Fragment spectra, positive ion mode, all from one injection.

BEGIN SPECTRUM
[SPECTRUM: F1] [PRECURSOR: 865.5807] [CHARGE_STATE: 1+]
{95.0844, 2}
{184.0734, 24} "C9H12O4+•"
{265.2520, 4} "C18H33O+"
{267.2696, 3}
{341.3058, 4}
{603.5364, 4} "C39H71O4+"
{604.5397, 2}
{605.5510, 100} "C39H73O4+"
{606.5545, 48}
{607.5588, 9}
END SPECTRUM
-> Ion C45H86O13P+, likely [M+H]+ of C45H85O13P; structure open. (p = 0.98). Elutes at 586 s.

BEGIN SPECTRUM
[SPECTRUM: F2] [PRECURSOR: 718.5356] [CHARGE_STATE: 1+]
{120.9680, 11} "C2H2O4P+"
{265.2517, 20} "C18H33O+"
{339.2935, 11} "C24H37N+•"
{575.5038, 47} "C37H67O4+"
{576.5113, 17} "C33H71NO4P+"
{577.5194, 76} "C37H69O4+"
{578.5202, 30}
{603.5319, 100}
{604.5365, 34}
{625.5204, 50}
END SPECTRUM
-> [M+H]+ of PE 34:1, C39H76NO8P (rule-based lipid annotation). Elutes at 590 s.

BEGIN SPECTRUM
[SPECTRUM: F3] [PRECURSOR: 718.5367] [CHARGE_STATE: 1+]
{95.0848, 10} "C7H11+"
{120.9662, 15}
{265.2498, 19}
{463.2180, 10}
{575.4996, 34} "C37H67O4+"
{577.5219, 61} "C37H69O4+"
{578.5199, 25}
{603.5347, 100}
{604.5427, 34} "C35H75NO4P+"
{625.5182, 48} "C34H74O7P+"
END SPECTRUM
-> Fragments are those of a phosphatidylethanolamine. Mass fits PE 34:1, C39H76NO8P, as [M+H]+. Elutes at 591 s.

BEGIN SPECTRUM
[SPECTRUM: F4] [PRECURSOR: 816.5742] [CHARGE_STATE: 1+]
{184.0736, 100}
{185.0768, 6}
{265.2499, 7}
{293.2885, 7}
{352.2863, 10} "C21H38NO3+"
{603.5323, 6} "C39H71O4+"
{631.5637, 92} "C41H75O4+"
{632.5673, 45}
{633.5735, 12}
{813.6006, 6}
END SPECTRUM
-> [M+H]+ of PS 38:2, C44H82NO10P (rule-based lipid annotation). Elutes at 591 s.

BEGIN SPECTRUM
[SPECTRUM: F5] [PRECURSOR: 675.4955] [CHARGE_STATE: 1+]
{95.0856, 5} "C7H11+"
{155.0099, 5} "C3H8O5P+"
{239.2382, 8} "C16H31O+"
{265.2509, 6} "C18H33O+"
{339.2874, 5} "C21H39O3+"
{575.4968, 10}
{576.5085, 6}
{577.5203, 100} "C37H69O4+"
{578.5226, 43}
{579.5351, 9} "C37H71O4+"
END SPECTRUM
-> Ion C37H72O8P+, likely [M+H]+ of C37H71O8P; structure open. Class: Glycerophospholipids. (p = 0.97). Elutes at 598 s.

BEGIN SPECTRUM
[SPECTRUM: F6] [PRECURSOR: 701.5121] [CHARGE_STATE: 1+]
{135.1157, 5}
{155.0112, 8} "C3H8O5P+"
{247.2441, 5}
{265.2522, 12} "C18H33O+"
{339.2900, 12} "C21H39O3+"
{577.5219, 4} "C37H69O4+"
{578.5269, 5}
{603.5354, 100} "C39H71O4+"
{604.5382, 40}
{605.5444, 11}
END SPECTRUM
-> Ion C39H74O8P+, likely [M+H]+ of C39H73O8P; structure open. Class: Glycerophospholipids. (p = 0.99). Elutes at 611 s.

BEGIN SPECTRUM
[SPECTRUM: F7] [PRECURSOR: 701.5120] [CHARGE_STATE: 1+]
{135.1166, 4} "C10H15+"
{155.0113, 7}
{247.2438, 5}
{265.2531, 14} "C18H33O+"
{339.2899, 13} "C21H39O3+"
{577.5184, 3}
{578.5229, 3}
{603.5352, 100} "C39H71O4+"
{604.5375, 38}
{605.5413, 8}
END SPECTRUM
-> Ion C39H74O8P+, likely [M+H]+ of C39H73O8P; structure open. Class: Glycerophospholipids. (p = 0.99). Elutes at 612 s.

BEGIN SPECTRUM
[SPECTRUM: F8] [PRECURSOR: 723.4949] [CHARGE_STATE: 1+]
{120.9662, 33}
{148.9972, 11} "C2H7NaO4P+"
{265.2516, 14}
{441.2383, 11}
{603.5356, 94}
{604.5392, 41}
{605.5422, 15}
{625.5172, 100} "C39H70NaO4+"
{626.5229, 52} "C39H71NaO4+•"
{723.4923, 61} "precursor"
END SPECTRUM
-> Ion C39H73NaO8P+, likely [M+Na]+ of C39H73O8P; structure open. Class: Glycerophospholipids. (p = 0.95). Elutes at 614 s.

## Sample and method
Instrument: maXis
Sample metadata: method: C18 RP-UHPLC, positive, maXis Impact; run type: blank
Study: GFOP - Food - Plate7 cheese
